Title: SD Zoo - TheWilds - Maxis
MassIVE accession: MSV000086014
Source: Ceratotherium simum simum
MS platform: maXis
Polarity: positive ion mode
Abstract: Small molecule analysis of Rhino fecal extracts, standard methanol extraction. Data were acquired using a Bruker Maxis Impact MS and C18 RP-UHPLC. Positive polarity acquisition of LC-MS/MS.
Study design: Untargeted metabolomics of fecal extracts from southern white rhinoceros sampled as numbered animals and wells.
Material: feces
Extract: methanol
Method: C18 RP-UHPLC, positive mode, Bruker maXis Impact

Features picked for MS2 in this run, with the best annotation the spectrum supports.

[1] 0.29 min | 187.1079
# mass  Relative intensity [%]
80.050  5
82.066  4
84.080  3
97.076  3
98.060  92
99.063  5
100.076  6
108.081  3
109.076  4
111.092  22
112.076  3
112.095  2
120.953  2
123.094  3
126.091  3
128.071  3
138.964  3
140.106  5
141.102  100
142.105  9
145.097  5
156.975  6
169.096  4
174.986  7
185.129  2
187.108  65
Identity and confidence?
Ion formula C8H15N2O3+; adduct and structure open. Estimated probability 0.98.
Peak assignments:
  80.050 C5H6N+
  82.066 C5H8N+
  98.060 C5H8NO+
  100.076 C5H10NO+
  111.092 C6H11N2+
  141.102 C7H13N2O+
  145.097 C6H13N2O2+
  187.108 C8H15N2O3+ (precursor)

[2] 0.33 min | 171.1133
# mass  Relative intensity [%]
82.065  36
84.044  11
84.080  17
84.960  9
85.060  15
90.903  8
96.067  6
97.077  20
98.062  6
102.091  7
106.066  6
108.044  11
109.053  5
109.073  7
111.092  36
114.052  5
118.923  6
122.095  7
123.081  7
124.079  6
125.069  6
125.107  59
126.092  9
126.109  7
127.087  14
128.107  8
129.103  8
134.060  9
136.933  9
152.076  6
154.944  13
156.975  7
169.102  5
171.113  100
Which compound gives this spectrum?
Ion formula C8H15N2O2+; adduct and structure open. Estimated probability 0.95.
Peak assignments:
  82.065 C5H8N+
  84.044 C4H6NO+
  84.080 C5H10N+
  97.077 C5H9N2+
  102.091 C5H12NO+
  106.066 C7H8N+
  108.044 C6H6NO+
  111.092 C6H11N2+
  125.107 C7H13N2+
  126.092 C7H12NO+
  127.087 C6H11N2O+
  128.107 C7H14NO+
  129.103 C6H13N2O+
  171.113 C8H15N2O2+ (precursor)

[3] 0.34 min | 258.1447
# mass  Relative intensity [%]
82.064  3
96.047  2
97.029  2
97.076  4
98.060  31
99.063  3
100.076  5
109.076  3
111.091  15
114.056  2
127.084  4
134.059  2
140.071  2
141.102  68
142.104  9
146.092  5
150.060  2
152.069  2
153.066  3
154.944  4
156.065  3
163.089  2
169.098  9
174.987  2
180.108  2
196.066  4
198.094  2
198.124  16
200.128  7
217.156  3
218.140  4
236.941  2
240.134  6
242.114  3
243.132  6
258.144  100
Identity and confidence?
Best ion formula, uncertain: C11H20N3O4+. Estimated probability 0.70.
Peak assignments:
  97.076 C5H9N2+
  98.060 C5H8NO+
  100.076 C5H10NO+
  109.076 C6H9N2+
  111.091 C6H11N2+
  141.102 C7H13N2O+
  146.092 C5H12N3O2+
  169.098 C8H13N2O2+
  198.124 C9H16N3O2+
  200.128 C10H18NO3+
  240.134 C11H18N3O3+
  242.114 C10H16N3O4+
  258.144 C11H20N3O4+ (precursor)

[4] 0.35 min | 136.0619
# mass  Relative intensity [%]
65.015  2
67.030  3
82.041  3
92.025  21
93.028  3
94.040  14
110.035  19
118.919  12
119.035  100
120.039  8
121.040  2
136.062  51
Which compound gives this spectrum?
Ion formula C5H6N5+; adduct and structure open. Class: Imidazopyrimidines. Estimated probability 1.00.
Peak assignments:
  92.025 C4H2N3+
  94.040 C4H4N3+
  119.035 C5H3N4+
  136.062 C5H6N5+ (precursor)

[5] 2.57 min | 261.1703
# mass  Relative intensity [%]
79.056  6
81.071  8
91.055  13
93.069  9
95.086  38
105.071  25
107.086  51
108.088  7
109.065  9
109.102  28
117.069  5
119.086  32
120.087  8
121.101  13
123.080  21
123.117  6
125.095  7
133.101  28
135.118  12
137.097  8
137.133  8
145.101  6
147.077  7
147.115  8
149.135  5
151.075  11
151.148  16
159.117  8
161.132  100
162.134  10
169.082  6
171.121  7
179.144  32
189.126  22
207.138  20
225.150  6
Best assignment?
C13H25O5+; most likely C13H24O5 as [M+H]+. No structure assigned. Estimated probability 0.98.
Peak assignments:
  81.071 C6H9+
  91.055 C7H7+
  95.086 C7H11+
  107.086 C8H11+
  109.065 C7H9O+
  109.102 C8H13+
  119.086 C9H11+
  121.101 C9H13+
  123.117 C9H15+
  133.101 C10H13+
  135.118 C10H15+
  137.097 C9H13O+
  137.133 C10H17+
  145.101 C11H13+
  151.148 C11H19+
  159.117 C12H15+
  161.132 C12H17+
  207.138 C13H19O2+
  225.150 C13H21O3+

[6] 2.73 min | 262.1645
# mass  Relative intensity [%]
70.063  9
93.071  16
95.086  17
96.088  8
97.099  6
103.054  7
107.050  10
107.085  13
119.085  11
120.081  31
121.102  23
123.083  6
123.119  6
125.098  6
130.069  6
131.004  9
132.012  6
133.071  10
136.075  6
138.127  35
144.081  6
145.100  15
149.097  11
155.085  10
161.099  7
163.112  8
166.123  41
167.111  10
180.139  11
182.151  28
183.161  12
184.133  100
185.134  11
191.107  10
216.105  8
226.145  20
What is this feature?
C12H24NO5+; most likely C12H23NO5 as [M+H]+. No structure assigned. Estimated probability 0.94.
Peak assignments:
  93.071 C7H9+
  95.086 C7H11+
  103.054 C8H7+
  107.050 C7H7O+
  119.085 C9H11+
  120.081 C8H10N+
  121.102 C9H13+
  136.075 C8H10NO+
  138.127 C9H16N+
  144.081 C10H10N+
  149.097 C10H13O+
  163.112 C11H15O+
  166.123 C10H16NO+
  180.139 C11H18NO+
  184.133 C10H18NO2+
  191.107 C12H15O2+
  226.145 C12H20NO3+

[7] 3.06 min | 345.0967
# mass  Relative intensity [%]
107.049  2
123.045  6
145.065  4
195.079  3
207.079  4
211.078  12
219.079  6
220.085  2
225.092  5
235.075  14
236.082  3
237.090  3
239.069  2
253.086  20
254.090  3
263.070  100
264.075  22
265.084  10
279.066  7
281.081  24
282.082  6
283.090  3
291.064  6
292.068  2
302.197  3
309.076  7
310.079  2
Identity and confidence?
C18H17O7+; most likely C18H16O7 as [M+H]+. No structure assigned. Estimated probability 0.99.
Peak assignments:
  225.092 C15H13O2+
  235.075 C16H11O2+
  253.086 C16H13O3+
  263.070 C17H11O3+
  279.066 C17H11O4+
  281.081 C17H13O4+
  291.064 C18H11O4+
  309.076 C18H13O5+

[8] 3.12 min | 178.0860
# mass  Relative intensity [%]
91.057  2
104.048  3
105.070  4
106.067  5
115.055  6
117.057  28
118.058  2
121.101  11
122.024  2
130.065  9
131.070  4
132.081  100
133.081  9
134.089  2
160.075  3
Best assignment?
C10H12NO2+; most likely C10H11NO2 as [M+H]+. No structure assigned. Estimated probability 0.99.
Candidates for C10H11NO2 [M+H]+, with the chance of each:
  1,2,3,4-tetrahydroquinoline-2-carboxylic acid, O=C(O)C1CCc2ccccc2N1, p=0.44
  1,2,3,4-tetrahydroquinolin-2-yl formate, O=COC1CCc2ccccc2N1, p=0.04
  other, p=0.52
Peak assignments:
  105.070 C8H9+
  115.055 C9H7+
  117.057 C8H7N+•
  130.065 C9H8N+
  132.081 C9H10N+

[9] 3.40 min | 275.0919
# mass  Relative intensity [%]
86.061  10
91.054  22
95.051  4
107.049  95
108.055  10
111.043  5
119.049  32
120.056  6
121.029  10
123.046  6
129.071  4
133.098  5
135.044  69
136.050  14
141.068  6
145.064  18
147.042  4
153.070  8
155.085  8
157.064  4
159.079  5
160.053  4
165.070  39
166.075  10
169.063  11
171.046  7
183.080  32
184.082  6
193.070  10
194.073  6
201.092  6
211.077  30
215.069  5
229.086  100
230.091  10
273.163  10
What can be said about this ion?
C15H15O5+; most likely C15H14O5 as [M+H]+. No structure assigned. Class: Stilbenes. Estimated probability 0.99.
Candidates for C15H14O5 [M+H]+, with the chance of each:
  O=C(O)C(Cc1ccc(O)cc1)c1cc(O)cc(O)c1 (in silico), p=0.06
  3-(2,4-dihydroxyphenyl)-2-(4-hydroxyphenyl)propanoic acid, O=C(O)C(Cc1ccc(O)cc1O)c1ccc(O)cc1, p=0.03
  O=C(O)C(Cc1cccc(O)c1)c1cc(O)cc(O)c1 (in silico), p=0.03
  other, p=0.88
Peak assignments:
  91.054 C7H7+
  107.049 C7H7O+
  119.049 C8H7O+
  121.029 C7H5O2+
  135.044 C8H7O2+
  145.064 C10H9O+
  153.070 C12H9+
  155.085 C12H11+
  165.070 C13H9+
  183.080 C13H11O+
  201.092 C13H13O2+
  211.077 C14H11O2+
  229.086 C14H13O3+

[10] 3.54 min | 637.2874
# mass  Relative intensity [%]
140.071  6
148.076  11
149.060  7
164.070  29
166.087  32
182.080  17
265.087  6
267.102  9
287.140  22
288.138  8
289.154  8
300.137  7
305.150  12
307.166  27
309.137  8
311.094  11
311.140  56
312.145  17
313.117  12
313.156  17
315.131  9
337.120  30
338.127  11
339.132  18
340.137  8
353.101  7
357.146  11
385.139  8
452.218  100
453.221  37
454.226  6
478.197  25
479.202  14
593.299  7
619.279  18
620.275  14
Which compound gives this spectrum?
C33H41N4O9+; most likely C33H40N4O9 as [M+H]+. No structure assigned. Estimated probability 0.91.
Candidates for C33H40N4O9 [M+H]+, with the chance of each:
  CC1=C(CCC(=O)O)C(=Cc2[nH]c(CC3NC(=O)C(C(O)CO)=C3C)c(C)c2CCC(=O)O)N=C1C=C1NC(=O)C(C)=C1CCO (in silico), p=0.06
  Cc1c(C=O)[nH]c(Cc2[nH]c3c(c2C)C(=O)C(C(=O)O)C3c2[nH]c(CC3NC(=O)C(CO)C3C)c(C)c2CCC(=O)O)c1CCO (in silico), p=0.04
  other, p=0.90
Peak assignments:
  140.071 C7H10NO2+
  148.076 C9H10NO+
  149.060 C9H9O2+
  164.070 C9H10NO2+
  166.087 C9H12NO2+
  182.080 C7H10N4O2+•
  265.087 C17H13O3+
  267.102 C17H15O3+
  287.140 C16H19N2O3+
  288.138 C20H18NO+
  289.154 C16H21N2O3+
  305.150 C16H21N2O4+
  307.166 C16H23N2O4+
  311.094 C19H11N4O+
  311.140 C18H19N2O3+
  313.117 C14H19NO7+•
  313.156 C18H21N2O3+
  315.131 C12H19N4O6+
  337.120 C19H17N2O4+
  338.127 C19H18N2O4+•
  357.146 C19H21N2O5+
  385.139 C20H21N2O6+
  452.218 C25H30N3O5+
  478.197 C26H28N3O6+
  479.202 C23H31N2O9+
  593.299 C32H41N4O7+
  619.279 C33H39N4O8+

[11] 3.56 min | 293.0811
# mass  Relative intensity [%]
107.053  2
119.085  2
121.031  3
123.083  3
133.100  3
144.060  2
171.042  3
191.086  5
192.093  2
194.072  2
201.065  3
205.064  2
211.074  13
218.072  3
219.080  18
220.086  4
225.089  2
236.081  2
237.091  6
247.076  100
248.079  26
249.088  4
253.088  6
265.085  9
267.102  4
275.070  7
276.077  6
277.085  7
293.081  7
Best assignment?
Ion formula C18H13O4+; adduct and structure open. Estimated probability 1.00.
Candidates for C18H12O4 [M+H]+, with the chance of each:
  2,3-bis(4-hydroxyphenyl)cyclohexa-2,5-diene-1,4-dione, O=C1C=CC(=O)C(c2ccc(O)cc2)=C1c1ccc(O)cc1, p=0.06
  4,5,9-trihydroxy-2-methylbenzo[b]fluoren-10-one, Cc1cc(O)c2c(c1)C=C1C(=O)c3c(O)cccc3C(O)=C12, p=0.04
  other, p=0.90
Peak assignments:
  191.086 C15H11+
  237.091 C16H13O2+
  247.076 C17H11O2+
  265.085 C17H13O3+
  275.070 C18H11O3+
  293.081 C18H13O4+ (precursor)

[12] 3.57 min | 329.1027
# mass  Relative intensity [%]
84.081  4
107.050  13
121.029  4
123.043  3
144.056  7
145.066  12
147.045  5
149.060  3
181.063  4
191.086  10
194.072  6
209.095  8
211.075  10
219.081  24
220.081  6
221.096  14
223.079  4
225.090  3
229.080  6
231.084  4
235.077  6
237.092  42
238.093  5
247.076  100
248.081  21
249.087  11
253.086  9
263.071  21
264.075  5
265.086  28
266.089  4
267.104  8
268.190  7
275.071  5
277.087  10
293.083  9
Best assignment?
C18H17O6+; most likely C18H16O6 as [M+H]+. No structure assigned. Estimated probability 0.91.
Peak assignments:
  107.050 C7H7O+
  145.066 C10H9O+
  147.045 C9H7O2+
  191.086 C15H11+
  211.075 C14H11O2+
  219.081 C16H11O+
  221.096 C16H13O+
  235.077 C16H11O2+
  237.092 C16H13O2+
  247.076 C17H11O2+
  253.086 C16H13O3+
  263.071 C17H11O3+
  265.086 C17H13O3+
  275.071 C18H11O3+

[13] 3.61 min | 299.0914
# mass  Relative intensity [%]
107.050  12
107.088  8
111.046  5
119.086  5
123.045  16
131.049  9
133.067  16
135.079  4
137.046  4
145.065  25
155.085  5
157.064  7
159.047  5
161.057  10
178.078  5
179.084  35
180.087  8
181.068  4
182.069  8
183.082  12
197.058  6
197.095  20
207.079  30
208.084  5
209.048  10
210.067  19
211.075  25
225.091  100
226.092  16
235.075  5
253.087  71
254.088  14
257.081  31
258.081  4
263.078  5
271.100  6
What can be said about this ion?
Ion formula C17H15O5+; adduct and structure open. Estimated probability 1.00.
Peak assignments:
  107.050 C7H7O+
  119.086 C9H11+
  131.049 C9H7O+
  145.065 C10H9O+
  155.085 C12H11+
  157.064 C11H9O+
  210.067 C14H10O2+•
  211.075 C14H11O2+
  225.091 C15H13O2+
  235.075 C16H11O2+
  253.087 C16H13O3+
  257.081 C15H13O4+

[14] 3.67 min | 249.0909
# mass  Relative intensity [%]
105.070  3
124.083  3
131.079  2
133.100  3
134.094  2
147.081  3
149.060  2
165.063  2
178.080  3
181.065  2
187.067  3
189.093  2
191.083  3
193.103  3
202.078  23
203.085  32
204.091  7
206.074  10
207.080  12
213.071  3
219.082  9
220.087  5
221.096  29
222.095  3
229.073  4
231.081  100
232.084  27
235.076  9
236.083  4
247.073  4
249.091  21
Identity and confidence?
Ion formula C17H13O2+; adduct and structure open. Estimated probability 1.00.
Peak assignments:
  202.078 C16H10+•
  203.085 C16H11+
  207.080 C15H11O+
  221.096 C16H13O+
  231.081 C17H11O+
  235.076 C16H11O2+
  249.091 C17H13O2+ (precursor)

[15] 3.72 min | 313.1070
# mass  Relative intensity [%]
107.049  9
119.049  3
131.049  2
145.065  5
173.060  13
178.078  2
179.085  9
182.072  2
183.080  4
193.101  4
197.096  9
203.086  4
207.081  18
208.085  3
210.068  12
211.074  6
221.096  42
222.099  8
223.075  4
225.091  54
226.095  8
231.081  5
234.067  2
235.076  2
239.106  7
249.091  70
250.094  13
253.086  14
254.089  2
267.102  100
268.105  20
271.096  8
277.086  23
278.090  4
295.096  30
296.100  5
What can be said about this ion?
Ion formula C18H17O5+; adduct and structure open. Estimated probability 1.00.
Peak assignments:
  107.049 C7H7O+
  145.065 C10H9O+
  173.060 C11H9O2+
  179.085 C14H11+
  197.096 C14H13O+
  207.081 C15H11O+
  210.068 C14H10O2+•
  221.096 C16H13O+
  225.091 C15H13O2+
  231.081 C17H11O+
  239.106 C16H15O2+
  249.091 C17H13O2+
  253.086 C16H13O3+
  267.102 C17H15O3+
  271.096 C16H15O4+
  277.086 C18H13O3+
  295.096 C18H15O4+

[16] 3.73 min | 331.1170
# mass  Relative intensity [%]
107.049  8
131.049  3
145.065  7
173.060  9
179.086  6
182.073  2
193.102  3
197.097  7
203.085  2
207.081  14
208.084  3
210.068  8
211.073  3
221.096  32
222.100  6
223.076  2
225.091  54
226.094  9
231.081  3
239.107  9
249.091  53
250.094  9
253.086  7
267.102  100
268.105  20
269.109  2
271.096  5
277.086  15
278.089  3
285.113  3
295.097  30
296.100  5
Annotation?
C18H19O6+; most likely C18H18O6 as [M+H]+. No structure assigned. Estimated probability 1.00.
Peak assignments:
  107.049 C7H7O+
  145.065 C10H9O+
  173.060 C11H9O2+
  179.086 C14H11+
  197.097 C14H13O+
  207.081 C15H11O+
  221.096 C16H13O+
  225.091 C15H13O2+
  239.107 C16H15O2+
  249.091 C17H13O2+
  253.086 C16H13O3+
  267.102 C17H15O3+
  271.096 C16H15O4+
  277.086 C18H13O3+
  295.097 C18H15O4+

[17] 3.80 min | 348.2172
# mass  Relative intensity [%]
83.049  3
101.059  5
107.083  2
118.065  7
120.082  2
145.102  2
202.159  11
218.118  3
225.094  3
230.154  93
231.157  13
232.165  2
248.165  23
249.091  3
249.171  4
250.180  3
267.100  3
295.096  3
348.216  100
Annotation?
Ion formula C20H30NO4+; adduct and structure open. Estimated probability 0.99.
Peak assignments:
  101.059 C5H9O2+
  118.065 C8H8N+
  202.159 C14H20N+
  230.154 C15H20NO+
  248.165 C15H22NO2+
  348.216 C20H30NO4+ (precursor)

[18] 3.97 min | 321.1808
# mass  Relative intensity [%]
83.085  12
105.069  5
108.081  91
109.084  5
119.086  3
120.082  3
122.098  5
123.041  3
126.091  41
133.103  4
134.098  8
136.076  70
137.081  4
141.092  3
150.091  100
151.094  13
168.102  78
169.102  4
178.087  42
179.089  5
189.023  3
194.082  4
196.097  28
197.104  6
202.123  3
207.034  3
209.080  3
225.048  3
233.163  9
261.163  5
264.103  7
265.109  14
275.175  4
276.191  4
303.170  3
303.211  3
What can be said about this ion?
C17H25N2O4+; most likely C17H24N2O4 as [M+H]+. No structure assigned. Estimated probability 0.89.
Peak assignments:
  83.085 C6H11+
  105.069 C8H9+
  108.081 C7H10N+
  126.091 C7H12NO+
  134.098 C9H12N+
  136.076 C8H10NO+
  150.091 C9H12NO+
  168.102 C9H14NO2+
  169.102 C13H13+
  178.087 C10H12NO2+
  194.082 C10H12NO3+
  196.097 C10H14NO3+
  275.175 C16H23N2O2+
